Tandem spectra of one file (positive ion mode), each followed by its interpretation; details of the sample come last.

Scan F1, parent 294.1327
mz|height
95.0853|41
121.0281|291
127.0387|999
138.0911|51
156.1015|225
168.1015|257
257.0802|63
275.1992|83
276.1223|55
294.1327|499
Likely formula C15H19NO5 ([M+H]+, ion C15H20NO5+). Estimated probability 0.92. Retention time: 4.2 min.
Assigned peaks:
- 294.1327 precursor
- 276.1223 C15H18NO4+ (loss of H2O)
- 168.1015 C9H14NO2+
- 156.1015 C8H14NO2+
- 138.0911 C8H12NO+
- 127.0387 C6H7O3+
- 121.0281 C7H5O2+
- 95.0853 C7H11+

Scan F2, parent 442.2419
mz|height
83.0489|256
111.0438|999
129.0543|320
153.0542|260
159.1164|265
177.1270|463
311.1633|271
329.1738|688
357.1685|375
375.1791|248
Likely formula C22H32O8 ([M+NH4]+, ion C22H36NO8+). Estimated probability 0.92. Retention time: 4.2 min.
Assigned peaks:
- 375.1791 C21H27O6+ (loss of CH9NO2)
- 357.1685 C21H25O5+ (loss of CH11NO3)
- 329.1738 C20H25O4+
- 311.1633 C20H23O3+
- 177.1270 C12H17O+
- 159.1164 C12H15+
- 153.0542 C8H9O3+
- 129.0543 C6H9O3+
- 111.0438 C6H7O2+
- 83.0489 C5H7O+

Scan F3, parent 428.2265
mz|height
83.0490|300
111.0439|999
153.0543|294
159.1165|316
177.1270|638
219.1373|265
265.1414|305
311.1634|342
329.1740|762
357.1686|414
Likely formula C21H30O8 ([M+NH4]+, ion C21H34NO8+). Estimated probability 0.99. Retention time: 3.9 min.
Assigned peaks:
- 357.1686 C21H25O5+ (loss of H9NO3)
- 329.1740 C20H25O4+ (loss of CH9NO4)
- 311.1634 C20H23O3+
- 219.1373 C14H19O2+
- 177.1270 C12H17O+
- 159.1165 C12H15+
- 153.0543 C8H9O3+
- 111.0439 C6H7O2+
- 83.0490 C5H7O+

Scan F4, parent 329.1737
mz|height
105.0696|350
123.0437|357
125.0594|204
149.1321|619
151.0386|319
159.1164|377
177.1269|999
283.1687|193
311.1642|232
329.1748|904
Composition C20H25O4+; not identified further. Estimated probability 1.00. Possibly an in-source product of F3. Retention time: 3.8 min.
Assigned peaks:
- 329.1748 precursor
- 311.1642 C20H23O3+ (loss of H2O)
- 283.1687 C19H23O2+ (loss of CH2O2)
- 177.1269 C12H17O+
- 159.1164 C12H15+
- 151.0386 C8H7O3+
- 149.1321 C11H17+
- 125.0594 C7H9O2+
- 123.0437 C7H7O2+
- 105.0696 C8H9+

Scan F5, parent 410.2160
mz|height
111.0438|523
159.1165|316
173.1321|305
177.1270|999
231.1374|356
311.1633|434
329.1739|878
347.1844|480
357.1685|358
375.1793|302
Likely formula C21H28O7 ([M+NH4]+, ion C21H32NO7+). Estimated probability 1.00. Retention time: 4.2 min.
Assigned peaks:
- 375.1793 C21H27O6+ (loss of H2O + NH3)
- 357.1685 C21H25O5+ (loss of 2 H2O + NH3)
- 347.1844 C20H27O5+ (loss of CH5NO2)
- 329.1739 C20H25O4+ (loss of CH7NO3)
- 311.1633 C20H23O3+ (loss of CH9NO4)
- 231.1374 C15H19O2+
- 177.1270 C12H17O+
- 173.1321 C13H17+
- 159.1165 C12H15+
- 111.0438 C6H7O2+

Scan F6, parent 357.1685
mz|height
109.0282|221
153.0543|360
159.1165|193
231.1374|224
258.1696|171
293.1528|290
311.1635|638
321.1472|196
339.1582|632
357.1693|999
Composition C21H25O5+; not identified further. Estimated probability 0.99. Retention time: 3.8 min.
Assigned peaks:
- 357.1693 precursor
- 339.1582 C21H23O4+ (loss of H2O)
- 321.1472 C21H21O3+ (loss of 2 H2O)
- 311.1635 C20H23O3+ (loss of CH2O2)
- 293.1528 C20H21O2+ (loss of CH2O2 + H2O)
- 231.1374 C15H19O2+
- 159.1165 C12H15+
- 153.0543 C8H9O3+
- 109.0282 C6H5O2+

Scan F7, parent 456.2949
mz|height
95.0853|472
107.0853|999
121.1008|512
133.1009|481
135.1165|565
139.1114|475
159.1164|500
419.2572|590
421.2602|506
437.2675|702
Likely formula C24H38O7 ([M+NH4]+, ion C24H42NO7+). Estimated probability 0.95. Retention time: 4.0 min.
Assigned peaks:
- 159.1164 C12H15+
- 139.1114 C9H15O+
- 135.1165 C10H15+
- 107.0853 C8H11+
- 95.0853 C7H11+

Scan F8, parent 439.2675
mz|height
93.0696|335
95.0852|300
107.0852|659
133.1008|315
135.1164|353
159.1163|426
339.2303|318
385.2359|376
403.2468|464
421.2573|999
Composition C24H39O7+; not identified further. Estimated probability 0.98. Retention time: 4.0 min.
Assigned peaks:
- 421.2573 C24H37O6+ (loss of H2O)
- 403.2468 C24H35O5+ (loss of 2 H2O)
- 385.2359 C24H33O4+ (loss of 3 H2O)
- 339.2303 C23H31O2+
- 159.1163 C12H15+
- 135.1164 C10H15+
- 107.0852 C8H11+
- 95.0852 C7H11+
- 93.0696 C7H9+

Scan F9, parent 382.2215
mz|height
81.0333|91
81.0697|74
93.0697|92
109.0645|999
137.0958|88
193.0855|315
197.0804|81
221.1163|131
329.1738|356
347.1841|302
Composition C20H32NO6+; not identified further. Estimated probability 1.00. Retention time: 4.1 min.
Assigned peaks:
- 347.1841 C20H27O5+ (loss of H2O + NH3)
- 329.1738 C20H25O4+ (loss of 2 H2O + NH3)
- 221.1163 C13H17O3+
- 197.0804 C10H13O4+
- 193.0855 C11H13O3+
- 137.0958 C9H13O+
- 109.0645 C7H9O+
- 93.0697 C7H9+
- 81.0697 C6H9+
- 81.0333 C5H5O+

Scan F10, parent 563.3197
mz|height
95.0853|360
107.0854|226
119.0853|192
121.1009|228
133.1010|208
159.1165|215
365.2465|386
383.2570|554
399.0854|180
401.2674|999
Likely formula C31H46O9 ([M+H]+, ion C31H47O9+). Estimated probability 0.94. Retention time: 3.7 min.
Assigned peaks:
- 401.2674 C25H37O4+
- 383.2570 C25H35O3+
- 365.2465 C25H33O2+
- 159.1165 C12H15+
- 119.0853 C9H11+
- 107.0854 C8H11+
- 95.0853 C7H11+

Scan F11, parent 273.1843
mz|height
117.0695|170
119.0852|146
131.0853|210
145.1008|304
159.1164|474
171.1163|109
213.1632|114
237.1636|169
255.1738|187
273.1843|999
Composition C18H25O2+; not identified further. Estimated probability 1.00. Retention time: 4.1 min.
Assigned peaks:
- 273.1843 precursor
- 255.1738 C18H23O+ (loss of H2O)
- 237.1636 C18H21+ (loss of 2 H2O)
- 213.1632 C16H21+ (loss of C2H4O2)
- 171.1163 C13H15+
- 159.1164 C12H15+
- 145.1008 C11H13+
- 131.0853 C10H11+
- 119.0852 C9H11+
- 117.0695 C9H9+

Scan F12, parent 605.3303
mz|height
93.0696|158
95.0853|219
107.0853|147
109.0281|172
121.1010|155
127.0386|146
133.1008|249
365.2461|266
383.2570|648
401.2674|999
Likely formula C33H48O10 ([M+H]+, ion C33H49O10+). Estimated probability 0.98. Retention time: 4.1 min.
Assigned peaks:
- 401.2674 C25H37O4+
- 383.2570 C25H35O3+
- 365.2461 C25H33O2+
- 127.0386 C6H7O3+
- 109.0281 C6H5O2+
- 107.0853 C8H11+
- 95.0853 C7H11+
- 93.0696 C7H9+

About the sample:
Sample origin: Alternaria
Acquired on: Q Exactive
Sample metadata: method: C18 reverse phase, positive ESI, Q Exactive; material: fungal culture extract; time: 3 weeks; extract: ethyl acetate
Study: Chemical and Genetic Fungal Diversity
Accession: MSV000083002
